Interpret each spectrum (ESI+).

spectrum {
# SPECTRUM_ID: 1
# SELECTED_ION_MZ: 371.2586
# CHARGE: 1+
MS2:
353.248: 1000 <C24H33O2+ (H2O lost)>
371.258: 673 <C24H35O3+ (precursor)>
335.237: 363 <C24H31O+ (2 H2O lost)>
211.148: 297 <C16H19+>
354.251: 277
159.117: 267 <C12H15+>
157.101: 252 <C12H13+>
95.086: 248 <C7H11+>
145.101: 202 <C11H13+>
197.132: 197 <C15H17+>
81.070: 184 <C6H9+>
107.086: 168 <C8H11+>
253.194: 165 <C19H25+>
255.210: 163 <C19H27+>
147.117: 161 <C11H15+>
121.101: 144
252.187: 138 <C19H24+•>
133.101: 136 <C10H13+>
161.132: 130 <C12H17+>
173.133: 128 <C13H17+>
109.101: 124 <C8H13+>
185.132: 121 <C14H17+>
}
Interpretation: Composition C24H35O3+; not identified further. Possibly formed in the source. It comes off at 3.3 min.

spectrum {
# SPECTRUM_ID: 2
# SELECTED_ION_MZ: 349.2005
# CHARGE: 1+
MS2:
331.190: 1000 <C20H27O4+ (H2O lost)>
285.184: 977 <C19H25O2+ (CH2O2 + H2O lost)>
349.201: 671 <C20H29O5+ (precursor)>
303.195: 622 <C19H27O3+ (CH2O2 lost)>
243.174: 474 <C17H23O+>
109.101: 404 <C8H13+>
161.096: 402 <C11H13O+>
267.174: 349 <C19H23O+ (CH6O4 lost)>
121.065: 309 <C8H9O+>
257.190: 290 <C18H25O+ (C2H4O4 lost)>
332.193: 272
151.112: 241 <C10H15O+>
289.179: 240 <C18H25O3+ (C2H4O2 lost)>
286.188: 227
133.101: 217 <C10H13+>
107.086: 216 <C8H11+>
225.164: 202 <C17H21+>
95.086: 197 <C7H11+>
147.080: 178 <C10H11O+>
313.179: 174 <C20H25O3+ (2 H2O lost)>
239.180: 164 <C18H23+>
304.198: 161
}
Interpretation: C20H29O5+; most likely C20H28O5 as [M+H]+. No structure assigned. It comes off at 3.3 min.

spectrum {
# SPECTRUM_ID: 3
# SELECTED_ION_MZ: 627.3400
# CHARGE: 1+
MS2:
377.171: 1000 <C19H25N2O6+>
180.102: 690 <C10H14NO2+>
502.254: 554 <C26H36N3O7+>
466.234: 352 <C26H32N3O5+>
378.174: 210
344.170: 205 <C16H26NO7+>
359.160: 198 <C19H23N2O5+>
343.165: 184 <C19H23N2O4+>
484.244: 178 <C26H34N3O6+>
503.258: 156
126.091: 133 <C7H12NO+>
301.154: 132 <C17H21N2O3+>
299.139: 131 <C17H19N2O3+>
467.237: 117
591.317: 112 <C33H43N4O6+ (2 H2O lost)>
469.253: 103 <C23H37N2O8+>
83.086: 95 <C6H11+>
345.178: 86 <C14H25N4O6+>
303.169: 73 <C17H23N2O3+>
181.105: 68
361.176: 67 <C19H25N2O5+>
363.155: 65 <C18H23N2O6+>
}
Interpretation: C33H47N4O8+; most likely C33H46N4O8 as [M+H]+. No structure assigned. Likely class: Tetrapyrroles and derivatives. It comes off at 3.3 min.

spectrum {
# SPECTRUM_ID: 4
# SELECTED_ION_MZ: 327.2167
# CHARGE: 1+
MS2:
202.084: 1000
291.195: 489 <C18H27O3+ (2 H2O lost)>
177.091: 379 <C11H13O2+>
95.086: 374 <C7H11+>
195.102: 371 <C11H15O3+>
199.079: 322
273.185: 317 <C18H25O2+ (3 H2O lost)>
149.096: 289 <C10H13O+>
130.050: 288
151.075: 275 <C9H11O2+>
131.085: 262 <C10H11+>
123.080: 259 <C8H11O+>
93.070: 232 <C7H9+>
141.127: 204 <C9H17O+>
99.081: 202 <C6H11O+>
169.086: 198 <C9H13O3+>
81.070: 191 <C6H9+>
262.152: 188
71.086: 178 <C5H11+>
107.085: 178 <C8H11+>
105.070: 173 <C8H9+>
133.101: 167 <C10H13+>
}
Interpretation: Composition C18H31O5+; not identified further. Another ion of the same compound would help confirm this. It comes off at 3.3 min.

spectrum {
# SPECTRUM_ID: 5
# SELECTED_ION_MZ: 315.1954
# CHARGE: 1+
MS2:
269.190: 1000 <C19H25O+ (CH2O2 lost)>
175.112: 525 <C12H15O+>
251.179: 403 <C19H23+ (CH2O2 + H2O lost)>
145.101: 263 <C11H13+>
270.193: 245
315.195: 235 <C20H27O3+ (precursor)>
297.184: 177 <C20H25O2+ (H2O lost)>
195.117: 118 <C15H15+>
163.112: 115 <C11H15O+>
95.085: 108 <C7H11+>
157.101: 103 <C12H13+>
252.182: 94
133.101: 84 <C10H13+>
298.201: 76
211.148: 74 <C16H19+>
129.070: 72 <C10H9+>
147.080: 71 <C10H11O+>
209.132: 69 <C16H17+>
176.115: 68
183.117: 60 <C14H15+>
131.085: 57 <C10H11+>
189.127: 55 <C13H17O+>
}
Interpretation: Composition C20H27O3+; not identified further. It comes off at 3.4 min.

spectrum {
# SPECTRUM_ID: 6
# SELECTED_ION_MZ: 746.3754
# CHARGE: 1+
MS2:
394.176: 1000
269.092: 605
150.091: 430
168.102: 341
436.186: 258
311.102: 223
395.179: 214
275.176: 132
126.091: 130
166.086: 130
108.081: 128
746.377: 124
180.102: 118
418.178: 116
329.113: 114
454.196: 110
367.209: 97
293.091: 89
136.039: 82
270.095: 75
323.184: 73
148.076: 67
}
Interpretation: Not annotated. It comes off at 3.4 min.

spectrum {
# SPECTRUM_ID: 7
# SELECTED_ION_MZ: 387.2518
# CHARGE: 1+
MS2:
387.252: 1000 <C24H35O4+ (precursor)>
351.232: 896 <C24H31O2+ (2 H2O lost)>
369.242: 891 <C24H33O3+ (H2O lost)>
195.117: 393 <C15H15+>
333.219: 309
370.246: 288
95.086: 267 <C7H11+>
209.133: 267 <C16H17+>
157.101: 264 <C12H13+>
352.236: 258
145.101: 244 <C11H13+>
107.086: 239 <C8H11+>
81.070: 236 <C6H9+>
329.175: 215 <C20H25O4+ (C4H10 lost)>
159.117: 210 <C12H15+>
131.086: 199 <C10H11+>
93.070: 198 <C7H9+>
147.117: 193 <C11H15+>
119.086: 189 <C9H11+>
201.091: 188 <C13H13O2+>
121.101: 187
133.101: 179 <C10H13+>
}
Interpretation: Composition C24H35O4+; not identified further. Possibly formed in the source. It comes off at 3.4 min.

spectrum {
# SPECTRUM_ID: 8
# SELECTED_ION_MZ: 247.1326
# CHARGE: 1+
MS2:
229.122: 1000 <C15H17O2+ (H2O lost)>
247.133: 773 <C15H19O3+ (precursor)>
99.044: 606 <C5H7O2+>
187.112: 606 <C13H15O+ (C2H4O2 lost)>
201.127: 426 <C14H17O+ (CH2O2 lost)>
159.117: 257 <C12H15+ (C3H4O3 lost)>
185.096: 247 <C13H13O+ (C2H6O2 lost)>
133.065: 183 <C9H9O+>
230.126: 182
119.086: 155 <C9H11+>
101.060: 149 <C5H9O2+>
211.112: 136 <C15H15O+ (2 H2O lost)>
169.101: 133 <C13H13+ (C2H6O3 lost)>
145.065: 130 <C10H9O+>
183.117: 121 <C14H15+ (CH2O2 + H2O lost)>
149.060: 121 <C9H9O2+ (C6H10O lost)>
188.115: 102
121.065: 98 <C8H9O+>
105.070: 93 <C8H9+>
137.060: 82 <C8H9O2+>
172.088: 81
159.080: 79 <C11H11O+ (C4H8O2 lost)>
}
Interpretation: Composition C15H19O3+; not identified further. It comes off at 3.4 min.

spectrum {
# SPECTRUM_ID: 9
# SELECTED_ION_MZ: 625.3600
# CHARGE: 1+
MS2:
343.165: 1000 <C19H23N2O4+>
344.172: 882 <C16H26NO7+>
468.249: 704 <C26H34N3O5+>
301.154: 499 <C17H21N2O3+>
593.333: 432 <C33H45N4O6+ (CH4O lost)>
180.102: 347 <C10H14NO2+>
333.180: 314 <C18H25N2O4+>
267.174: 306 <C19H23O+>
469.254: 252
166.086: 232 <C9H12NO2+>
164.071: 220 <C9H10NO2+>
594.336: 182
319.165: 163 <C17H23N2O4+>
273.160: 163 <C16H21N2O2+>
124.075: 154 <C7H10NO+>
182.081: 153 <C9H12NO3+>
126.091: 151 <C7H12NO+>
345.177: 129
302.157: 110
148.076: 107 <C9H10NO+>
307.165: 104 <C16H23N2O4+>
194.081: 104 <C10H12NO3+>
}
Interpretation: C34H49N4O7+; most likely C34H48N4O7 as [M+H]+. No structure assigned. It comes off at 3.4 min.

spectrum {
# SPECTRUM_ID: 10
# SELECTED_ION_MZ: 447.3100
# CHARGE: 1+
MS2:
411.290: 1000 <C27H39O3+ (2 H2O lost)>
429.302: 778 <C27H41O4+ (H2O lost)>
109.101: 699 <C8H13+>
95.086: 686 <C7H11+>
81.070: 607 <C6H9+>
107.085: 542 <C8H11+>
121.101: 451
393.280: 444 <C27H37O2+ (3 H2O lost)>
93.070: 432 <C7H9+>
159.117: 425 <C12H15+>
145.101: 422 <C11H13+>
133.101: 414 <C10H13+>
135.117: 369 <C10H15+>
119.086: 357 <C9H11+>
305.113: 333
267.173: 324
412.296: 317
147.117: 311 <C11H15+>
105.070: 309 <C8H9+>
171.117: 307 <C13H15+>
173.132: 302 <C13H17+>
157.101: 301 <C12H13+>
}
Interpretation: Composition C27H43O5+; not identified further. It comes off at 3.5 min.

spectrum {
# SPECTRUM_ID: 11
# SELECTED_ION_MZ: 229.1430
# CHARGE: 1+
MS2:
229.143: 1000 <C12H21O4+ (precursor)>
147.117: 921 <C11H15+ (CH6O4 lost)>
165.127: 468 <C11H17O+ (CH2O2 + H2O lost)>
81.070: 238 <C6H9+>
175.112: 215 <C12H15O+ (3 H2O lost)>
123.117: 205 <C9H15+>
157.101: 159 <C12H13+ (H8O4 lost)>
105.070: 156 <C8H9+>
119.086: 132 <C9H11+>
148.120: 124
121.101: 115
91.054: 101 <C7H7+>
193.122: 88 <C12H17O2+ (2 H2O lost)>
107.085: 66 <C8H11+>
166.131: 65
211.132: 64
67.055: 59 <C5H7+>
133.101: 56 <C10H13+ (C2H8O4 lost)>
97.065: 56 <C6H9O+>
69.070: 46 <C5H9+>
93.070: 39 <C7H9+>
109.065: 38 <C7H9O+>
}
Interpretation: Tentative: FA 12:2;O2 (C12H20O4, [M+H]+). It comes off at 3.5 min.

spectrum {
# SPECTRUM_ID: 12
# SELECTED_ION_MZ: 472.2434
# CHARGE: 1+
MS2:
472.244: 1000 <C25H34N3O6+ (precursor)>
347.160: 581 <C18H23N2O5+>
287.138: 569 <C16H19N2O3+>
329.149: 214 <C18H21N2O4+>
180.102: 200 <C10H14NO2+>
412.223: 160 <C23H30N3O4+ (C2H4O2 lost)>
269.128: 148 <C16H17N2O2+>
126.091: 148 <C7H12NO+>
83.086: 120 <C6H11+>
348.164: 119
346.151: 118 <C18H22N2O5+•>
330.129: 113
288.142: 104
55.055: 63 <C4H7+>
302.137: 61 <C17H20NO4+>
345.144: 44 <C18H21N2O5+>
413.226: 41
166.086: 38 <C9H12NO2+>
123.117: 32 <C9H15+>
241.134: 29 <C15H17N2O+>
273.123: 29 <C15H17N2O3+>
312.119: 29 <C13H18N3O6+>
}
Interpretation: C25H34N3O6+; most likely C25H33N3O6 as [M+H]+. No structure assigned. Likely class: Tetrapyrroles and derivatives. It comes off at 3.5 min.

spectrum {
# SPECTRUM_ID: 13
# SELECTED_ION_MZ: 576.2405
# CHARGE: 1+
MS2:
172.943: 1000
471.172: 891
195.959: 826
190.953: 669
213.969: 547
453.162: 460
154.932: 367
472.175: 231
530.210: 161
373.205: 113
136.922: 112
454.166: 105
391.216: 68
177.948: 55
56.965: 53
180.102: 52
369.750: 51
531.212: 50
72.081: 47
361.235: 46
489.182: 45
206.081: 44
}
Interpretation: Not annotated. It comes off at 3.5 min.

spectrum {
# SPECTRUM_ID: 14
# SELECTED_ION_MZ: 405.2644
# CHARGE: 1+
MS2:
387.253: 1000 <C24H35O4+ (H2O lost)>
369.242: 668 <C24H33O3+ (2 H2O lost)>
351.232: 515 <C24H31O2+ (3 H2O lost)>
405.264: 494 <C24H37O5+ (precursor)>
180.102: 430
388.256: 299
243.138: 275 <C16H19O2+>
145.101: 229 <C11H13+>
370.246: 206
333.221: 197 <C24H29O+ (H8O4 lost)>
95.086: 194 <C7H11+>
147.117: 173 <C11H15+>
107.086: 166 <C8H11+>
81.070: 166 <C6H9+>
352.235: 160
323.236: 157 <C23H31O+ (CH6O4 lost)>
197.132: 150 <C15H17+>
157.101: 146 <C12H13+>
93.070: 145 <C7H9+>
159.117: 141 <C12H15+>
121.101: 140
341.248: 131 <C23H33O2+ (CH2O2 + H2O lost)>
}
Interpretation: Composition C24H37O5+; not identified further. It comes off at 3.5 min.

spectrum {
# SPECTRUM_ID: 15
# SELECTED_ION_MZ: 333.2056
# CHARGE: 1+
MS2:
333.205: 1000 <C20H29O4+ (precursor)>
287.200: 812 <C19H27O2+ (CH2O2 lost)>
315.195: 679 <C20H27O3+ (H2O lost)>
269.190: 673 <C19H25O+ (CH2O2 + H2O lost)>
95.086: 375 <C7H11+>
147.117: 348 <C11H15+>
147.080: 347 <C10H11O+>
109.101: 324 <C8H13+>
193.122: 311 <C12H17O2+>
251.180: 256 <C19H23+ (CH6O4 lost)>
81.070: 235 <C6H9+>
121.101: 230
107.086: 221 <C8H11+>
119.086: 220 <C9H11+>
145.101: 217 <C11H13+>
241.195: 214 <C18H25+ (C2H4O4 lost)>
161.096: 213 <C11H13O+>
133.101: 209 <C10H13+>
123.080: 203 <C8H11O+>
270.193: 186
288.203: 179
105.070: 179 <C8H9+>
}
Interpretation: C20H29O4+; most likely C20H28O4 as [M+H]+. No structure assigned. It comes off at 3.5 min.

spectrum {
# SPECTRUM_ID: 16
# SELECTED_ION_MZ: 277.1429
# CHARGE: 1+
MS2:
231.138: 1000 <C15H19O2+ (CH2O2 lost)>
259.133: 724 <C16H19O3+ (H2O lost)>
241.122: 360 <C16H17O2+ (2 H2O lost)>
165.091: 298 <C10H13O2+>
277.143: 290 <C16H21O4+ (precursor)>
189.091: 243 <C12H13O2+ (C4H8O2 lost)>
217.122: 224 <C14H17O2+ (C2H4O2 lost)>
215.107: 221 <C14H15O2+ (C2H6O2 lost)>
232.141: 183
203.106: 171 <C13H15O2+ (C3H6O2 lost)>
260.136: 151
213.128: 135 <C15H17O+ (CH2O2 + H2O lost)>
189.127: 122 <C13H17O+ (C3H4O3 lost)>
151.075: 113 <C9H11O2+>
93.070: 104 <C7H9+>
139.075: 103 <C8H11O2+>
226.099: 88
216.113: 73
242.126: 70
177.091: 63 <C11H13O2+>
185.132: 60 <C14H17+ (C2H4O4 lost)>
175.075: 57 <C11H11O2+>
}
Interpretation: C16H21O4+; most likely C16H20O4 as [M+H]+. No structure assigned. It comes off at 3.6 min.
Structure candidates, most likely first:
  21% CC1=C(C)C(=O)C(CCC2(C)CCC(=O)O2)=C(C)C1=O as [M+H]+
  16% CC(=CCC1=C(C)C(=O)C(C)=C(C)C1=O)CCC(=O)O as [M+H]+
  7% Tocopheronic acid, CC1=C(C)C(=O)C(CCC(C)(O)CCC(=O)O)=C(C)C1=O as [M+H-H2O]+
  56% something else

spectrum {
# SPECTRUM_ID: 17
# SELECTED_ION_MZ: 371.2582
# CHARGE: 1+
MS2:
371.258: 1000 <C24H35O3+ (precursor)>
353.247: 855 <C24H33O2+ (H2O lost)>
95.086: 351 <C7H11+>
275.200: 307 <C18H27O2+ (C6H8O lost)>
159.117: 298 <C12H15+>
157.101: 270 <C12H13+>
81.069: 259 <C6H9+>
354.252: 235
107.085: 207 <C8H11+>
335.237: 205 <C24H31O+ (2 H2O lost)>
121.101: 195
145.101: 190 <C11H13+>
147.117: 152 <C11H15+>
211.149: 149 <C16H19+>
197.132: 149 <C15H17+>
133.101: 148 <C10H13+>
109.101: 143 <C8H13+>
105.070: 136 <C8H9+>
93.070: 135 <C7H9+>
317.208: 119
119.086: 116 <C9H11+>
171.117: 115 <C13H15+>
}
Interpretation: Composition C24H35O3+; not identified further. Possibly formed in the source. It comes off at 3.6 min.

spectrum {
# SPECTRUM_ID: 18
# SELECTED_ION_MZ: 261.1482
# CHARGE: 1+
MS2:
243.138: 1000 <C16H19O2+ (H2O lost)>
261.148: 943 <C16H21O3+ (precursor)>
99.044: 456 <C5H7O2+>
215.143: 448 <C15H19O+ (CH2O2 lost)>
199.112: 311 <C14H15O+ (C2H6O2 lost)>
201.127: 228 <C14H17O+ (C2H4O2 lost)>
147.080: 224 <C10H11O+>
133.101: 223 <C10H13+>
101.060: 200 <C5H9O2+>
244.141: 199
225.127: 178 <C16H17O+ (2 H2O lost)>
159.080: 163 <C11H11O+>
183.117: 155 <C14H15+ (C2H6O3 lost)>
173.132: 137 <C13H17+ (C3H4O3 lost)>
197.132: 130 <C15H17+ (CH2O2 + H2O lost)>
161.096: 130 <C11H13O+>
119.086: 117 <C9H11+>
163.075: 109 <C10H11O2+ (C6H10O lost)>
135.080: 109 <C9H11O+>
173.096: 99 <C12H13O+ (C4H8O2 lost)>
187.112: 97 <C13H15O+ (C3H6O2 lost)>
216.147: 86
}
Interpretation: Composition C16H21O3+; not identified further. It comes off at 3.7 min.

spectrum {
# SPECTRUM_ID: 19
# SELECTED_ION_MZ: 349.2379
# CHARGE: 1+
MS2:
331.226: 1000 <C21H31O3+ (H2O lost)>
313.215: 974 <C21H29O2+ (2 H2O lost)>
257.190: 657 <C18H25O+ (C3H8O3 lost)>
295.205: 565 <C21H27O+ (3 H2O lost)>
85.066: 425
147.117: 372 <C11H15+>
171.117: 370 <C13H15+>
253.195: 348 <C19H25+ (C2H8O4 lost)>
173.132: 292 <C13H17+>
271.205: 288 <C19H27O+ (C2H6O3 lost)>
159.117: 281 <C12H15+>
107.087: 273
332.229: 262
314.219: 258
145.101: 253 <C11H13+>
161.132: 248 <C12H17+>
289.215: 248 <C19H29O2+ (C2H4O2 lost)>
287.199: 246 <C19H27O2+ (C2H6O2 lost)>
95.087: 244
285.184: 241 <C19H25O2+ (C2H8O2 lost)>
121.101: 229
267.211: 228 <C20H27+ (CH6O4 lost)>
}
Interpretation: C21H33O4+; most likely C21H32O4 as [M+H]+. No structure assigned. It comes off at 3.7 min.
Structure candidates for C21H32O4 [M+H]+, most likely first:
  18% CC(=O)C1(O)CCC2C3CCC4CC(O)CCC4(C)C3C(=O)CC21C
  15% Alfadolone, CC12CC(=O)C3C(CCC4CC(O)CCC43C)C1CCC2C(=O)CO
  8% CC(=O)C1CCC2(O)C1(C)CCC1C34CCC(O)CC3CCC12OC4
  7% CC(=O)C1CCC2C3CC(=O)C4CC(O)C(O)CC4(C)C3CCC12C
  5% CC(=O)C1(O)CCC2C3CC(=O)C4CC(O)CCC4(C)C3CCC21C
  47% something else

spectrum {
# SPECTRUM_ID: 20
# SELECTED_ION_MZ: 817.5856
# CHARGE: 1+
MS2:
355.263: 1000 <C24H35O2+>
373.274: 479 <C24H37O3+>
356.266: 221
313.216: 138 <C21H29O2+>
159.117: 130 <C12H15+>
374.277: 123
161.133: 85 <C12H17+>
81.070: 68 <C6H9+>
337.252: 62 <C24H33O+>
147.117: 51 <C11H15+>
133.101: 47 <C10H13+>
199.147: 46 <C15H19+>
145.101: 45 <C11H13+>
213.163: 43 <C16H21+>
319.241: 39
105.070: 37
247.168: 36
173.132: 35
121.101: 34
131.086: 33
193.122: 32
119.086: 32
}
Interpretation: Composition C48H81O10+; not identified further. Likely class: Steroids and steroid derivatives. It comes off at 3.7 min.
Structure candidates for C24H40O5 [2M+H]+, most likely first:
  30% Muricholic acid, CC(CCC(=O)O)C1CCC2C3C(O)C(O)C4CC(O)CCC4(C)C3CCC12C
  70% something else

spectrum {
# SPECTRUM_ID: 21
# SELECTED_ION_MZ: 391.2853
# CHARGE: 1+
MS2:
355.263: 1000 <C24H35O2+ (2 H2O lost)>
373.274: 586 <C24H37O3+ (H2O lost)>
147.117: 325 <C11H15+>
356.267: 307
161.133: 298 <C12H17+>
133.101: 268 <C10H13+>
107.085: 263 <C8H11+>
159.117: 255 <C12H15+>
81.070: 213 <C6H9+>
207.138: 210 <C13H19O2+>
337.252: 184 <C24H33O+ (3 H2O lost)>
135.117: 184 <C10H15+>
119.085: 181 <C9H11+>
145.101: 174 <C11H13+>
213.164: 169 <C16H21+>
374.277: 169
105.070: 168 <C8H9+>
95.085: 166 <C7H11+>
247.169: 157 <C16H23O2+>
261.185: 148 <C17H25O2+>
121.101: 146
93.070: 127 <C7H9+>
}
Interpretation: Composition C24H39O4+; not identified further. Likely class: Steroids and steroid derivatives. It comes off at 3.7 min.

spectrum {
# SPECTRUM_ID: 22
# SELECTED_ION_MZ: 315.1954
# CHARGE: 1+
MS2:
269.190: 1000 <C19H25O+ (CH2O2 lost)>
251.179: 549 <C19H23+ (CH2O2 + H2O lost)>
195.117: 258 <C15H15+>
270.193: 234
315.196: 221 <C20H27O3+ (precursor)>
252.183: 125
297.184: 119 <C20H25O2+ (H2O lost)>
175.112: 107 <C12H15O+>
95.086: 86 <C7H11+>
213.127: 85 <C15H17O+>
209.133: 79 <C16H17+>
189.127: 71 <C13H17O+>
81.070: 62 <C6H9+>
145.101: 56 <C11H13+>
223.148: 54 <C17H19+ (C3H8O3 lost)>
157.101: 52 <C12H13+>
149.096: 49 <C10H13O+>
227.143: 45 <C16H19O+ (C4H8O2 lost)>
183.117: 45 <C14H15+>
196.120: 43
297.220: 41
211.148: 41 <C16H19+>
}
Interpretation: Composition C20H27O3+; not identified further. It comes off at 3.8 min.

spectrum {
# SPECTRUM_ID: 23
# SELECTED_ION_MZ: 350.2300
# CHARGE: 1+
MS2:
269.190: 1000 <C19H25O+ (CH7NO3 lost)>
315.195: 593 <C20H27O3+ (H2O + NH3 lost)>
251.179: 412 <C19H23+ (CH9NO4 lost)>
270.193: 223
316.199: 155
297.185: 124 <C20H25O2+ (2 H2O + NH3 lost)>
195.117: 120
252.183: 99
175.112: 66 <C12H15O+>
257.190: 66 <C18H25O+ (C2H7NO3 lost)>
287.200: 57 <C19H27O2+ (CH5NO2 lost)>
147.117: 54 <C11H15+>
95.086: 51 <C7H11+>
109.101: 49 <C8H13+>
81.071: 48 <C6H9+>
189.128: 46 <C13H17O+>
315.230: 46
213.127: 45
333.205: 40
107.085: 39
171.117: 38
145.101: 37
}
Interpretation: C20H32NO4+; most likely C20H28O4 as [M+NH4]+. No structure assigned. It comes off at 3.8 min.

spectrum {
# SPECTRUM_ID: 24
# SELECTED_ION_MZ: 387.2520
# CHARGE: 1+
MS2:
353.247: 1000
371.258: 660
335.237: 300
354.251: 291
372.261: 210
95.086: 170 <C7H11+>
317.226: 159
159.117: 148 <C12H15+>
211.148: 138 <C16H19+>
157.101: 131 <C12H13+>
145.101: 131 <C11H13+>
245.153: 122 <C16H21O2+>
107.085: 108 <C8H11+>
121.101: 106
133.101: 105 <C10H13+>
119.085: 105 <C9H11+>
81.070: 104
93.070: 98 <C7H9+>
147.117: 96 <C11H15+>
336.241: 91
197.132: 89 <C15H17+>
225.164: 78 <C17H21+>
}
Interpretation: Level 3: related to the [M+H-2H2O]+ ion of 3alpha,6beta,7beta,12alpha-Tetrahydroxy-5beta-cholan-24-oic Acid, CC(CCC(=O)O)C1CCC2C3C(O)C(O)C4CC(O)CCC4(C)C3CC(O)C12C, with -H2 (-2.0157 Da). 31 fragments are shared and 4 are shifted. That gives C24H35O4+. The link is tentative. It comes off at 3.8 min.

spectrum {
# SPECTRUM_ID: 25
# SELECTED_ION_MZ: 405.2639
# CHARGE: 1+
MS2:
369.243: 1000 <C24H33O3+ (2 H2O lost)>
351.232: 917 <C24H31O2+ (3 H2O lost)>
323.237: 793 <C23H31O+ (CH6O4 lost)>
209.133: 424 <C16H17+>
387.253: 339 <C24H35O4+ (H2O lost)>
229.159: 326 <C16H21O+>
227.143: 293 <C16H19O+>
370.246: 290
333.221: 271 <C24H29O+ (H8O4 lost)>
352.235: 269
213.164: 248 <C16H21+>
324.240: 223
341.247: 216 <C23H33O2+ (CH2O2 + H2O lost)>
119.086: 175 <C9H11+>
199.148: 160 <C15H19+>
107.085: 149 <C8H11+>
307.205: 146 <C22H27O+ (C2H10O4 lost)>
145.101: 143 <C11H13+>
95.086: 126 <C7H11+>
159.117: 119 <C12H15+>
311.200: 115 <C21H27O2+ (C3H10O3 lost)>
171.117: 103 <C13H15+>
}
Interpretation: C24H37O5+; most likely C24H36O5 as [M+H]+. No structure assigned. It comes off at 3.8 min.
Structure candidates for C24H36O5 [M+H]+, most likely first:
  10% 7beta-hydroxy-3,12-dioxo-5beta-cholan-24-oate, CC(CCC(=O)O)C1CCC2C3C(O)CC4CC(=O)CCC4(C)C3CC(=O)C12C
  90% something else

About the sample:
Species: Rattus norvegicus
Acquired on: Q Exactive
Preparation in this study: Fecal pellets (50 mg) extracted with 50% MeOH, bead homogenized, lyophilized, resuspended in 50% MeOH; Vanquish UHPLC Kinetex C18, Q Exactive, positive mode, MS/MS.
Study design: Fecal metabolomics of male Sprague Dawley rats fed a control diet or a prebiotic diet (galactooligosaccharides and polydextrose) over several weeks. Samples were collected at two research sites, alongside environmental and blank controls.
Material: feces
Project: ONR RatStudy
Tags: Sleep Deprivation
